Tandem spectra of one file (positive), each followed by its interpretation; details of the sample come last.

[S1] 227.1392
strong, 25-100%: m/z 227.1392 [precursor]
weak, 0-25%: m/z 55.0548 [C4H7+]; 70.0655 [C4H8N+]; 81.0338 [C5H5O+]; 82.0653 [C5H8N+]; 84.0447 [C4H6NO+]; 84.0809 [C5H10N+]; 96.0445 [C5H6NO+]; 101.0598 [C5H9O2+]; 108.0445 [C6H6NO+]; 110.0715; 112.0505; 116.0707 [C5H10NO2+]; 126.0550 [C6H8NO2+]; 135.0917 [C8H11N2+ (C3H8O3 lost)]; 137.1074 [C8H13N2+ (C3H6O3 lost)]; 149.1074 [C9H13N2+ (C2H6O3 lost)]; 170.9902; 178.0609; 179.1181 [C10H15N2O+ (CH4O2 lost)]; 191.1180 [C11H15N2O+ (2 H2O lost)]; 209.1286 [C11H17N2O2+ (H2O lost)]
The ion is C11H19N2O3+. Retention time: 0.3 min.

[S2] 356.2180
strong, 25-100%: m/z 311.1964 [C16H27N2O4+ (CH3NO lost)]; 356.2189 [precursor]
weak, 0-25%: m/z 70.0655 [C4H8N+]; 82.0654; 84.0447; 84.0810 [C5H10N+]; 86.0966 [C5H12N+]; 110.0709; 116.0710 [C5H10NO2+]; 130.0863 [C6H12NO2+]; 179.1180 [C10H15N2O+]; 209.1288 [C11H17N2O2+]; 213.0020; 227.1389 [C11H19N2O3+]; 236.0165; 242.1140 [C10H16N3O4+]; 263.1760; 293.1859; 301.0172; 308.1978 [C16H26N3O3+ (CH4O2 lost)]; 312.1982; 338.2079 [C17H28N3O4+ (H2O lost)]
C17H30N3O5+; most likely C17H29N3O5 as [M+H]+. No structure assigned. Class: Carboxylic acids and derivatives. Retention time: 0.3 min.
Structure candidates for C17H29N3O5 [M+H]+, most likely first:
NC(CCCCN=C1CNCC(CC=CCC(=O)O)C1CO)C(=O)O (in silico), p=0.15
other, p=0.85

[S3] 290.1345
strong, 25-100%: m/z 290.1343 [precursor]
weak, 0-25%: m/z 60.0562; 70.0656 [C4H8N+]; 72.0811 [C4H10N+]; 84.0810 [C5H10N+]; 86.0602 [C4H8NO+]; 87.0442 [C4H7O2+]; 98.0602 [C5H8NO+]; 114.0664 [C4H8N3O+]; 116.0708 [C5H10NO2+]; 128.0818 [C5H10N3O+]; 130.0867 [C6H12NO2+]; 144.0658 [C6H10NO3+]; 146.0925 [C5H12N3O2+]; 174.0877 [C6H12N3O3+]; 175.1196; 184.0718 [C7H10N3O3+]; 200.1034 [C8H14N3O3+ (C3H6O3 lost)]; 212.1038 [C9H14N3O3+ (C2H6O3 lost)]; 229.1301; 244.1300 [C10H18N3O4+ (CH2O2 lost)]; 272.1243 [C11H18N3O5+ (H2O lost)]
The ion is C11H20N3O6+. Retention time: 0.3 min.

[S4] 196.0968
strong, 25-100%: m/z 55.0548 [C4H7+]; 96.0445 [C5H6NO+]; 101.0599 [C5H9O2+ (C5H5NO lost)]; 172.9526; 196.0968 [precursor]
weak, 0-25%: m/z 59.0497 [C3H7O+]; 70.0655 [C4H8N+]; 72.0811; 83.0494 [C5H7O+]; 84.0810 [C5H10N+]; 95.0605; 97.0477; 102.0633; 112.0871; 131.0191; 136.1121; 136.9312; 154.9416; 155.0196; 173.0297; 180.1018; 190.9627
The ion is C10H14NO3+. Retention time: 0.3 min.
Structure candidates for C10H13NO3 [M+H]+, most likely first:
5-(4-oxo-1-pyridinyl)pentanoic acid, O=C(O)CCCCn1ccc(=O)cc1, p=0.14
O=C([O-])CCCC[n+]1cccc(O)c1 (in silico), p=0.03
other, p=0.83

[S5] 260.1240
strong, 25-100%: m/z 146.0925 [C5H12N3O2+]; 260.1243 [precursor]
weak, 0-25%: m/z 70.0655 [C4H8N+]; 84.0810 [C5H10N+]; 86.0602 [C4H8NO+]; 87.0442 [C4H7O2+]; 104.0707 [C4H10NO2+]; 114.0551 [C5H8NO2+]; 116.0705 [C5H10NO2+]; 128.0820 [C5H10N3O+]; 130.0864 [C6H12NO2+]; 132.0656 [C5H10NO3+]; 144.0770 [C5H10N3O2+]; 165.0661 [C8H9N2O2+ (C2H9NO3 lost)]; 180.0768 [C8H10N3O2+ (C2H8O3 lost)]; 182.0930 [C8H12N3O2+ (C2H6O3 lost)]; 198.0880 [C8H12N3O3+ (C2H6O2 lost)]; 199.0950 [C8H13N3O3+•]; 200.1031 [C8H14N3O3+ (C2H4O2 lost)]; 212.1034 [C9H14N3O3+ (CH4O2 lost)]; 242.1144 [C10H16N3O4+ (H2O lost)]; 242.1388
The ion is C10H18N3O5+. Retention time: 0.3 min.

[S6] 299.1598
strong, 25-100%: m/z 101.0599 [C5H9O2+]; 299.1602 [precursor]
weak, 0-25%: m/z 55.0548 [C4H7+]; 59.0497 [C3H7O+]; 70.0656 [C4H8N+]; 72.0812 [C4H10N+]; 81.0336; 83.0494 [C5H7O+]; 84.0810 [C5H10N+]; 86.0966 [C5H12N+]; 109.0761 [C6H9N2+]; 110.0714; 116.0706 [C5H10NO2+]; 121.0762 [C7H9N2+]; 130.0863 [C6H12NO2+]; 133.0766; 135.0918 [C8H11N2+]; 136.0619; 163.0868 [C9H11N2O+]; 181.0973 [C9H13N2O2+]; 199.1080 [C9H15N2O3+]; 209.1287 [C11H17N2O2+ (C3H6O3 lost)]
Formula C14H22N2O5 ([M+H]+), rings plus double bonds: 5. No structure assigned. Retention time: 0.3 min.

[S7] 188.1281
strong, 25-100%: m/z 72.0811 [C4H10N+]; 100.0758 [C5H10NO+ (C4H8O2 lost)]; 128.0707 [C6H10NO2+ (C3H8O lost)]; 142.0864 [C7H12NO2+ (C2H6O lost)]; 188.1283 [precursor]
weak, 0-25%: m/z 55.0548 [C4H7+]; 70.0655 [C4H8N+]; 82.0653 [C5H8N+]; 83.0494 [C5H7O+]; 84.0810 [C5H10N+]; 88.0758 [C4H10NO+]; 101.0598 [C5H9O2+ (C4H9NO lost)]; 114.0914 [C6H12NO+ (C3H6O2 lost)]; 123.0791; 124.0758 [C7H10NO+ (C2H8O2 lost)]; 126.0915 [C7H12NO+ (C2H6O2 lost)]; 129.1024; 130.0863 [C6H12NO2+ (C3H6O lost)]; 142.1227 [C8H16NO+ (CH2O2 lost)]; 144.1021 [C7H14NO2+ (C2H4O lost)]; 170.1176 [C9H16NO2+ (H2O lost)]; 171.1494
C9H18NO3+; most likely C9H17NO3 as [M+H]+. No structure assigned. Retention time: 0.3 min.

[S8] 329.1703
strong, 25-100%: m/z 84.0810 [C5H10N+]; 329.1723 [precursor]
weak, 0-25%: m/z 55.0548 [C4H7+]; 70.0655 [C4H8N+]; 72.0813 [C4H10N+]; 81.0338 [C5H5O+]; 83.0492 [C5H7O+]; 101.0599 [C5H9O2+]; 110.0716; 116.0707 [C5H10NO2+]; 128.0709 [C6H10NO2+]; 130.0863 [C6H12NO2+]; 139.0871 [C7H11N2O+]; 151.0867 [C8H11N2O+]; 184.0461; 193.0976 [C10H13N2O2+]; 194.0814 [C10H12NO3+]; 199.1081 [C9H15N2O3+]; 229.1187 [C10H17N2O4+]; 239.1395 [C12H19N2O3+ (C3H6O3 lost)]; 311.1597 [C15H23N2O5+ (H2O lost)]; 312.1458 [C15H22NO6+ (NH3 lost)]
Ion C15H25N2O6+; neutral C15H24N2O6, RDBE 5; structure open. Retention time: 0.3 min.

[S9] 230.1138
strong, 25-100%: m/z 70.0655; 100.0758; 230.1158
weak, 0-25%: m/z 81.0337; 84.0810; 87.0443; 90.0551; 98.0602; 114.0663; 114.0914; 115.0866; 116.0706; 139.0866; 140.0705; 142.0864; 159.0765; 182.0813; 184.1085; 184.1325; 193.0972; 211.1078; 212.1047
Not annotated. Retention time: 0.4 min.

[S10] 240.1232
strong, 25-100%: m/z 84.0810 [C5H10N+]; 101.0599 [C5H9O2+]; 126.0915 [C7H12NO+]; 140.0343 [C6H6NO3+]; 140.0707 [C7H10NO2+]; 167.0704 [C9H11O3+ (C3H7NO lost)]; 240.1224 [precursor]
weak, 0-25%: m/z 55.0548 [C4H7+]; 70.0655 [C4H8N+]; 72.0811 [C4H10N+]; 83.0494 [C5H7O+]; 86.0603 [C4H8NO+]; 111.0443 [C6H7O2+]; 112.0758 [C6H10NO+]; 121.0648 [C8H9O+]; 122.0598 [C7H8NO+]; 122.0709; 130.0864 [C6H12NO2+]; 139.0870; 162.0914 [C10H12NO+ (C2H6O3 lost)]; 204.1021 [C12H14NO2+ (2 H2O lost)]; 222.1119 [C12H16NO3+ (H2O lost)]
The ion is C12H18NO4+. Retention time: 0.4 min.
Structure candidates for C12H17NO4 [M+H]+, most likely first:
O=C(O)C1(NCc2ccc(CO)o2)CCCC1, p=0.14
other, p=0.86

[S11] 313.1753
strong, 25-100%: m/z 313.1762 [precursor]
weak, 0-25%: m/z 55.0548 [C4H7+]; 70.0655 [C4H8N+]; 84.0810 [C5H10N+]; 101.0599 [C5H9O2+]; 112.0759 [C6H10NO+]; 116.0706 [C5H10NO2+]; 118.0864 [C5H12NO2+]; 123.0919 [C7H11N2+]; 128.0706 [C6H10NO2+]; 130.0863 [C6H12NO2+]; 149.1079 [C9H13N2+]; 177.1024 [C10H13N2O+]; 195.1127 [C10H15N2O2+]; 196.0969 [C10H14NO3+]; 198.1118 [C10H16NO3+]; 213.1235 [C10H17N2O3+]; 223.1449 [C12H19N2O2+ (C3H6O3 lost)]; 227.1400 [C11H19N2O3+ (C4H6O2 lost)]; 294.1343; 295.1337; 296.1497 [C15H22NO5+ (NH3 lost)]
Ion formula probably C15H25N2O5+. Retention time: 0.4 min.

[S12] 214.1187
strong, 25-100%: m/z 70.0655 [C4H8N+]; 168.1135 [C8H14N3O+ (CH2O2 lost)]; 196.1092 [C9H14N3O2+ (H2O lost)]; 214.1197 [precursor]
weak, 0-25%: m/z 55.0548 [C4H7+]; 58.0656 [C3H8N+]; 72.0811 [C4H10N+]; 84.0810 [C5H10N+]; 87.0440 [C4H7O2+]; 101.0598 [C5H9O2+]; 110.0714 [C5H8N3+]; 116.0708 [C5H10NO2+ (C4H6N2O lost)]; 125.0709 [C6H9N2O+ (C3H7NO2 lost)]; 126.0914 [C7H12NO+ (C2H4N2O2 lost)]; 140.0710 [C7H10NO2+ (C2H6N2O lost)]; 144.1021 [C7H14NO2+ (C2H2N2O lost)]; 151.0870 [C8H11N2O+ (CH5NO2 lost)]; 154.0867 [C8H12NO2+ (CH4N2O lost)]; 168.0654 [C8H10NO3+ (CH6N2 lost)]; 178.0978 [C9H12N3O+ (2 H2O lost)]; 182.0930 [C8H12N3O2+ (CH4O lost)]; 195.1126
C9H16N3O3+; most likely C9H15N3O3 as [M+H]+. No structure assigned. Retention time: 0.4 min.
Structure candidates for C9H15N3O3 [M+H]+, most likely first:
CC(C)C(NC(=O)C=CC(=N)N)C(=O)O (in silico), p=0.08
CC(CO)NC(Cc1cnc[nH]1)C(=O)O, p=0.03
other, p=0.89

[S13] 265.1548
strong, 25-100%: m/z 165.1026 [C9H13N2O+]; 265.1548 [precursor]
weak, 0-25%: m/z 55.0548 [C4H7+]; 70.0656 [C4H8N+]; 83.0495 [C5H7O+]; 84.0811 [C5H10N+]; 101.0598 [C5H9O2+]; 104.0528; 122.0715; 123.0555 [C6H7N2O+]; 130.0861 [C6H12NO2+]; 133.0319; 135.0917 [C8H11N2+]; 137.1077 [C8H13N2+]; 144.0480; 147.0916 [C9H11N2+]; 150.0580; 171.0769 [C7H11N2O3+ (C7H10 lost)]; 176.1073 [C11H14NO+ (C3H7NO2 lost)]; 202.0865 [C12H12NO2+ (C2H9NO lost)]; 219.1129 [C12H15N2O2+ (C2H6O lost)]; 235.1445 [C13H19N2O2+ (CH2O lost)]
The ion is C14H21N2O3+. This ion alone may not settle the call. Retention time: 0.4 min.

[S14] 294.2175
strong, 25-100%: m/z 72.0811 [C4H10N+]; 84.0809 [C5H10N+]; 206.1178 [C12H16NO2+ (C4H12N2 lost)]; 277.1901 [C16H25N2O2+ (NH3 lost)]; 294.2178 [precursor]
weak, 0-25%: m/z 70.0655 [C4H8N+]; 81.0339; 84.0448; 86.0966 [C5H12N+]; 88.0395; 101.0600 [C5H9O2+]; 107.0492 [C7H7O+]; 110.0714 [C5H8N3+]; 112.1125; 116.0711 [C5H10NO2+]; 120.0810 [C8H10N+]; 129.1028 [C6H13N2O+]; 130.0866 [C6H12NO2+]; 165.1038; 195.1139; 223.1447 [C12H19N2O2+ (C4H9N lost)]; 278.1943
The ion is C16H28N3O2+. Retention time: 0.4 min.

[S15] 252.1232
strong, 25-100%: m/z 55.0548 [C4H7+]; 101.0598 [C5H9O2+]; 136.0620; 152.0709 [C8H10NO2+]; 252.1226 [precursor]
weak, 0-25%: m/z 59.0609; 70.0655 [C4H8N+]; 81.0450; 83.0494 [C5H7O+]; 84.0810 [C5H10N+]; 117.0549 [C5H9O3+]; 120.0807 [C8H10N+]; 122.0714; 130.0863 [C6H12NO2+]; 134.0599 [C8H8NO+]; 151.0867; 153.0655; 153.1022; 175.0869; 193.0967; 206.1177 [C12H16NO2+ (CH2O2 lost)]; 234.1227
The ion is C13H18NO4+. Retention time: 0.4 min.

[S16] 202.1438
strong, 25-100%: m/z 84.0811 [C5H10N+]; 100.0757 [C5H10NO+]; 156.1385 [C9H18NO+ (CH2O2 lost)]; 184.0968; 202.1438 [precursor]
weak, 0-25%: m/z 70.0654 [C4H8N+]; 84.0447 [C4H6NO+]; 85.0650 [C5H9O+]; 86.0967 [C5H12N+]; 101.0599 [C5H9O2+]; 102.0915 [C5H12NO+]; 112.0759 [C6H10NO+ (C4H10O2 lost)]; 124.0757 [C7H10NO+ (C3H10O2 lost)]; 128.0708 [C6H10NO2+ (C4H10O lost)]; 130.0862 [C6H12NO2+ (C4H8O lost)]; 138.0915 [C8H12NO+ (C2H8O2 lost)]; 142.0867 [C7H12NO2+ (C3H8O lost)]; 146.0813 [C6H12NO3+ (C4H8 lost)]; 156.0659; 156.1020 [C8H14NO2+ (C2H6O lost)]; 166.1232 [C10H16NO+ (2 H2O lost)]; 184.1333 [C10H18NO2+ (H2O lost)]
C10H20NO3+; most likely C10H19NO3 as [M+H]+. No structure assigned. Retention time: 0.5 min.
Structure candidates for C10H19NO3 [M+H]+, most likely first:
CC(=O)CC(C)NC(C(=O)O)C(C)C, p=0.10
other, p=0.90

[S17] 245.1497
strong, 25-100%: m/z 100.0758 [C5H10NO+]; 125.0599 [C7H9O2+]; 245.1502 [precursor]
weak, 0-25%: m/z 55.0548 [C4H7+]; 70.0655 [C4H8N+]; 83.0495 [C5H7O+]; 84.0810 [C5H10N+]; 86.0602 [C4H8NO+]; 87.0443 [C4H7O2+]; 97.0649 [C6H9O+]; 101.0599 [C5H9O2+]; 104.0707 [C4H10NO2+]; 114.0913 [C6H12NO+]; 116.0706 [C5H10NO2+]; 118.0865 [C5H12NO2+]; 128.1074 [C7H14NO+]; 145.0972 [C6H13N2O2+]; 146.0929; 180.1023 [C10H14NO2+ (CH7NO2 lost)]; 181.1336 [C10H17N2O+ (CH2O2 + H2O lost)]; 200.0742; 226.1192
The ion is C11H21N2O4+. Retention time: 0.5 min.

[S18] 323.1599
strong, 25-100%: m/z 84.0810 [C5H10N+]; 323.1606 [precursor]
weak, 0-25%: m/z 55.0547 [C4H7+]; 60.0561; 70.0656 [C4H8N+]; 72.0811 [C4H10N+]; 81.0335 [C5H5O+]; 86.0965 [C5H12N+]; 101.0598 [C5H9O2+]; 102.0913 [C5H12NO+]; 110.0712; 116.0707 [C5H10NO2+]; 122.0712; 130.0864 [C6H12NO2+]; 195.1125 [C10H15N2O2+]; 196.1076; 205.0975 [C11H13N2O2+]; 223.1075 [C11H15N2O3+]; 227.1021 [C10H15N2O4+ (C6H8O lost)]; 277.1541 [C15H21N2O3+ (CH2O2 lost)]; 279.1712 [C15H23N2O3+ (CO2 lost)]; 305.1531
The ion is C16H23N2O5+. Retention time: 0.5 min.
Structure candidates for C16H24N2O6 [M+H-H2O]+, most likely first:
Miridesap, O=C(O)C1CCCN1C(=O)CCCCC(=O)N1CCCC1C(=O)O, p=0.30
other, p=0.70

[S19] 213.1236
strong, 25-100%: m/z 70.0655 [C4H8N+]; 84.0809 [C5H10N+]; 101.0600 [C5H9O2+]; 112.0394 [C5H6NO2+]; 177.1025 [C10H13N2O+ (2 H2O lost)]; 195.1130 [C10H15N2O2+ (H2O lost)]; 213.1234 [precursor]
weak, 0-25%: m/z 55.0548 [C4H7+]; 83.0493 [C5H7O+]; 87.0441 [C4H7O2+]; 100.0756 [C5H10NO+]; 121.0762 [C7H9N2+ (C3H8O3 lost)]; 126.0550 [C6H8NO2+ (C4H9NO lost)]; 126.0914 [C7H12NO+ (C3H5NO2 lost)]; 128.0819; 133.0760 [C8H9N2+ (C2H8O3 lost)]; 159.0920 [C10H11N2+ (3 H2O lost)]; 165.1020 [C9H13N2O+ (CH4O2 lost)]; 166.0974; 167.0812 [C8H11N2O2+ (C2H6O lost)]; 194.0942; 196.1099
The ion is C10H17N2O3+. Retention time: 0.5 min.

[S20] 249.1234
strong, 25-100%: m/z 249.1233 [precursor]
weak, 0-25%: m/z 55.0548 [C4H7+]; 70.0656 [C4H8N+]; 72.0812 [C4H10N+]; 83.0495 [C5H7O+]; 84.0447 [C4H6NO+]; 84.0810 [C5H10N+]; 84.9599; 101.0600 [C5H9O2+]; 113.0712 [C5H9N2O+]; 131.0605 [C8H7N2+]; 138.0918 [C8H12NO+]; 149.0711 [C8H9N2O+]; 150.0919 [C9H12NO+ (C4H5NO2 lost)]; 174.9004; 184.0432; 184.0981 [C9H14NO3+ (C4H3N lost)]; 192.9107; 203.0765; 222.0437; 230.0488; 231.1136 [C13H15N2O2+ (H2O lost)]
C13H17N2O3+; most likely C13H16N2O3 as [M+H]+. No structure assigned. Retention time: 0.5 min.

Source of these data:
Organism or sample type: Rattus norvegicus
MS platform: Q Exactive
Preparation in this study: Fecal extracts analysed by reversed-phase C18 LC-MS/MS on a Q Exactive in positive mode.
Material: feces
Treatment: control diet
Dataset: ONR Primary - Rat - fecal
